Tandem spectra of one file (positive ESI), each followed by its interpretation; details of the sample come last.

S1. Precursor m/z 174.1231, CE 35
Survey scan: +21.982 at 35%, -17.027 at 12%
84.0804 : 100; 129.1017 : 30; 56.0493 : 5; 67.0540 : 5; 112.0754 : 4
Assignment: C7H16N3O2+; most likely C7H15N3O2 as [M+H]+. No structure assigned. Class: Carboxylic acids and derivatives. Estimated probability 0.98. Retention 566 s.
Annotated peaks: m/z 56.0493 C3H6N+; m/z 67.0540 C5H7+; m/z 84.0804 C5H10N+; m/z 112.0754 C6H10NO+; m/z 129.1017 C6H13N2O+

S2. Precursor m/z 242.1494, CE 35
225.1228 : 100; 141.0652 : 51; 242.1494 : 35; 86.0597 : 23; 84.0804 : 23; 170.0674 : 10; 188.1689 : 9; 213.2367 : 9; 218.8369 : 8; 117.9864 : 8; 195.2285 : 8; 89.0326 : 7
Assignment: C11H20N3O3+; most likely C11H19N3O3 as [M+H]+. No structure assigned. Class: Carboxylic acids and derivatives. Estimated probability 0.85. Retention 569 s.
Candidates for C11H19N3O3 [M+H]+, with the chance of each: NCCCCC1NC(=O)C2CC(O)CN2C1=O (in silico) 12%; not listed 88%
Annotated peaks: m/z 84.0804 C5H10N+; m/z 86.0597 C4H8NO+; m/z 141.0652 C6H9N2O2+; m/z 225.1228 C11H17N2O3+; m/z 242.1494 C11H20N3O3+ (precursor)

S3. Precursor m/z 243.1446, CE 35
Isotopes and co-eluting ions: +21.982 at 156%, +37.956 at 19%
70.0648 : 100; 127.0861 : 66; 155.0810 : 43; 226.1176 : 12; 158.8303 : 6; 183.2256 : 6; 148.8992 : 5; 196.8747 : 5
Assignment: C10H19N4O3+; most likely C10H18N4O3 as [M+H]+. No structure assigned. Estimated probability 1.00. Retention 566 s.
Candidates for C10H18N4O3 [M+H]+, with the chance of each: CC(NC(=O)C1CCCN1C(=O)CN)C(N)=O (in silico) 23%; not listed 77%
Annotated peaks: m/z 70.0648 C4H8N+; m/z 127.0861 C6H11N2O+; m/z 155.0810 C7H11N2O2+; m/z 226.1176 C10H16N3O3+

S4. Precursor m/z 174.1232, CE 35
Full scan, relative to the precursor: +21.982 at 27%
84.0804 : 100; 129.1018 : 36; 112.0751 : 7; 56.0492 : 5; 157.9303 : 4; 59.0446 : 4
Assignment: C7H16N3O2+; most likely C7H15N3O2 as [M+H]+. No structure assigned. Class: Carboxylic acids and derivatives. Estimated probability 0.98. Retention 569 s.
Annotated peaks: m/z 56.0492 C3H6N+; m/z 84.0804 C5H10N+; m/z 112.0751 C6H10NO+; m/z 129.1018 C6H13N2O+

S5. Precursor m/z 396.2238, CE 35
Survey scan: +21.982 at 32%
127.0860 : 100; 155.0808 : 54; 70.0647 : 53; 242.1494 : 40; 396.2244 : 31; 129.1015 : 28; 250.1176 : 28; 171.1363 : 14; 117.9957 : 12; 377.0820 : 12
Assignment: C18H30N5O5+; most likely C18H29N5O5 as [M+H]+. No structure assigned. Class: Carboxylic acids and derivatives. Estimated probability 0.94. Retention 583 s.
Candidates for C18H29N5O5 [M+H]+, with the chance of each: NCC(=O)N1CCCC1C(=O)N1CC(O)CC1C(=O)NCC(=O)N1CCCC1 (in silico) 15%; not listed 85%
Annotated peaks: m/z 70.0647 C4H8N+; m/z 127.0860 C6H11N2O+; m/z 129.1015 C6H13N2O+; m/z 155.0808 C7H11N2O2+; m/z 171.1363 C10H19O2+; m/z 242.1494 C11H20N3O3+; m/z 250.1176 C12H16N3O3+; m/z 396.2244 C18H30N5O5+ (precursor)

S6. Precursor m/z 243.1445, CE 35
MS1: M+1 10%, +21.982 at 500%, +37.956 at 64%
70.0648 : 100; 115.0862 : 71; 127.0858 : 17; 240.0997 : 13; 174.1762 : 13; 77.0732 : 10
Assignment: C10H19N4O3+; most likely C10H18N4O3 as [M+H]+. No structure assigned. Estimated probability 0.97. Retention 580 s.
Candidates for C10H18N4O3 [M+H]+, with the chance of each: CC(N)C(=O)NCC(=O)N1CCCC1C(N)=O (in silico) 21%; not listed 79%
Annotated peaks: m/z 70.0648 C4H8N+; m/z 115.0862 C5H11N2O+; m/z 127.0858 C6H11N2O+

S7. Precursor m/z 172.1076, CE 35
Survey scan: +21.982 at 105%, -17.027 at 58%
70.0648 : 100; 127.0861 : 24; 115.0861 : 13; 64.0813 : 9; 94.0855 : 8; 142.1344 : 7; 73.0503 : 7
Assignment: C7H14N3O2+; most likely C7H13N3O2 as [M+H]+. No structure assigned. Class: Carboxylic acids and derivatives. Estimated probability 0.98. Retention 569 s.
Candidates for C7H13N3O2 [M+H]+, with the chance of each: 1-(2-aminoacetyl)pyrrolidine-2-carboxamide, NCC(=O)N1CCCC1C(N)=O 25%; N-(2-aminoacetyl)pyrrolidine-2-carboxamide, NCC(=O)NC(=O)C1CCCN1 3%; not listed 72%
Annotated peaks: m/z 70.0648 C4H8N+; m/z 115.0861 C5H11N2O+; m/z 127.0861 C6H11N2O+

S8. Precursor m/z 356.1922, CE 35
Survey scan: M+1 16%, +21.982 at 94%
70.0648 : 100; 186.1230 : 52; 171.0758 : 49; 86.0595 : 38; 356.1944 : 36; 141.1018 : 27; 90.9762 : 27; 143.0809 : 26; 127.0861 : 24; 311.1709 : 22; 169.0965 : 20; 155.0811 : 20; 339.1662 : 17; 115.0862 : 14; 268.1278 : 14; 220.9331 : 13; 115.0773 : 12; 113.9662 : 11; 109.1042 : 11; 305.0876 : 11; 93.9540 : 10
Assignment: C15H26N5O5+; most likely C15H25N5O5 as [M+H]+. No structure assigned. Class: Carboxylic acids and derivatives. Estimated probability 0.98. Retention 581 s.
Annotated peaks: m/z 70.0648 C4H8N+; m/z 86.0595 C4H8NO+; m/z 115.0862 C5H11N2O+; m/z 127.0861 C6H11N2O+; m/z 141.1018 C7H13N2O+; m/z 143.0809 C6H11N2O2+; m/z 155.0811 C7H11N2O2+; m/z 169.0965 C8H13N2O2+; m/z 171.0758 C7H11N2O3+; m/z 186.1230 C8H16N3O2+; m/z 268.1278 C12H18N3O4+; m/z 311.1709 C14H23N4O4+; m/z 356.1944 C15H26N5O5+ (precursor)

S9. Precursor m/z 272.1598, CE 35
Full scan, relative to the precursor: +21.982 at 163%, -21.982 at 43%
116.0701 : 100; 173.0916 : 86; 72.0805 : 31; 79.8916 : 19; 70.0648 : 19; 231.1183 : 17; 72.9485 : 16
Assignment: C12H22N3O4+; most likely C12H21N3O4 as [M+H]+. No structure assigned. Estimated probability 0.90. Retention 574 s.
Candidates for C12H21N3O4 [M+H]+, with the chance of each: Val-Gly-Pro, CC(C)C(N)C(=O)NCC(=O)N1CCCC1C(=O)O 17%; Gly-Val-Pro, CC(C)C(NC(=O)CN)C(=O)N1CCCC1C(=O)O 7%; not listed 76%
Annotated peaks: m/z 70.0648 C4H8N+; m/z 72.0805 C4H10N+; m/z 116.0701 C5H10NO2+; m/z 173.0916 C7H13N2O3+

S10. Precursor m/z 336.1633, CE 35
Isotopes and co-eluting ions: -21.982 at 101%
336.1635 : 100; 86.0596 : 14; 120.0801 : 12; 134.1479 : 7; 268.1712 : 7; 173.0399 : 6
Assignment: C13H23N5NaO4+; most likely C13H23N5O4 as [M+Na]+. No structure assigned. Another ion of the same compound would help confirm this. Estimated probability 0.92. Retention 576 s.
Annotated peaks: m/z 86.0596 C4H8NO+; m/z 120.0801 C8H10N+; m/z 336.1635 C13H23N5NaO4+ (precursor)

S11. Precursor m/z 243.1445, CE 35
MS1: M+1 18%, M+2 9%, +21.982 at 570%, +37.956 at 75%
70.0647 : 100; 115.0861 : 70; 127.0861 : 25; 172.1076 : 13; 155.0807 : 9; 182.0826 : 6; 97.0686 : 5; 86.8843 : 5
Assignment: C10H19N4O3+; most likely C10H18N4O3 as [M+H]+. No structure assigned. Estimated probability 1.00. Retention 577 s.
Candidates for C10H18N4O3 [M+H]+, with the chance of each: CC(N)C(=O)NCC(=O)N1CCCC1C(N)=O (in silico) 21%; not listed 79%
Annotated peaks: m/z 70.0647 C4H8N+; m/z 115.0861 C5H11N2O+; m/z 127.0861 C6H11N2O+; m/z 155.0807 C7H11N2O2+; m/z 172.1076 C7H14N3O2+

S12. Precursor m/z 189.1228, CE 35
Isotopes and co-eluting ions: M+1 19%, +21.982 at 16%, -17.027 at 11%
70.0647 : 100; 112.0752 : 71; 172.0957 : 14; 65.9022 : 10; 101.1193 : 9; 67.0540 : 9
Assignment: C8H17N2O3+; most likely C8H16N2O3 as [M+H]+. No structure assigned. Estimated probability 0.75. Retention 578 s.
Annotated peaks: m/z 67.0540 C5H7+; m/z 70.0647 C4H8N+; m/z 112.0752 C6H10NO+; m/z 172.0957 C8H14NO3+

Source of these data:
Source: Homo sapiens
MS platform: Obitrap ID-X Tribrid
Study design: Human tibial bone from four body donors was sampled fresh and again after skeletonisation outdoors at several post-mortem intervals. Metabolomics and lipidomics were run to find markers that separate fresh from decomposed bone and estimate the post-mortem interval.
Sample metadata: material: tibial bone; decomposition stage: Fresh; method: HILIC, positive ESI, metabolomics; time: 2-10 days (fresh, pre-placement); clinical group: deceased body donor
Dataset: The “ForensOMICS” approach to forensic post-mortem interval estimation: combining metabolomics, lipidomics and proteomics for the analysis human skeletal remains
